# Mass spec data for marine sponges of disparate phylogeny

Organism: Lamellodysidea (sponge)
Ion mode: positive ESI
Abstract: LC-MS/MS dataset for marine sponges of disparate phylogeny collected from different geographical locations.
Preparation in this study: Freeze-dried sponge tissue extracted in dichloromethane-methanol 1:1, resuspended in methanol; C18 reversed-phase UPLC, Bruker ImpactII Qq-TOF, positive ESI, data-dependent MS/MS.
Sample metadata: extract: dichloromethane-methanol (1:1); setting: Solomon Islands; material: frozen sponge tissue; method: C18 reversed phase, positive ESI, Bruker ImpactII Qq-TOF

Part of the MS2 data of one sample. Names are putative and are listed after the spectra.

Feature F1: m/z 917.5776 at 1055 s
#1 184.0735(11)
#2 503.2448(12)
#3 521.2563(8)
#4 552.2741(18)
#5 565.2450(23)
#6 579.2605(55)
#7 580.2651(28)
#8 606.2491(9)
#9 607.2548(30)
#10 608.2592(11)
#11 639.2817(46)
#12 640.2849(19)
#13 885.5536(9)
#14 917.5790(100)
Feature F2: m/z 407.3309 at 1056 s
#1 95.0855(17) (C7H11+)
#2 105.0702(18) (C8H9+)
#3 109.1011(16) (C8H13+)
#4 131.0858(19) (C10H11+)
#5 151.0759(11)
#6 155.0855(55) (C12H11+)
#7 157.1011(53) (C12H13+)
#8 171.1177(11)
#9 183.1170(13) (C14H15+)
#10 197.1325(15) (C15H17+)
#11 209.1326(13) (C16H17+)
#12 291.2113(19) (C22H27+)
#13 389.3218(26) (C29H41+)
#14 407.3311(100) (C29H43O+ precursor)
Feature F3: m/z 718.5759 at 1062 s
#1 86.0970(3)
#2 95.0856(3)
#3 97.1014(3)
#4 124.9999(3)
#5 184.0732(100) (C5H15NO4P+)
#6 185.0770(6)
#7 579.5350(13) (C37H71O4+)
#8 580.5386(4)
#9 718.5748(19) (C40H81NO7P+ precursor)

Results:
F1 (917.5776): No confident match or formula.
F2 (407.3309): Composition C29H43O+; not identified further. Confidence 0.93.
F3 (718.5759): [M+H]+ of PC O-32:1, C40H80NO7P (rule-based lipid annotation). Only the total of carbons and double bonds is known.
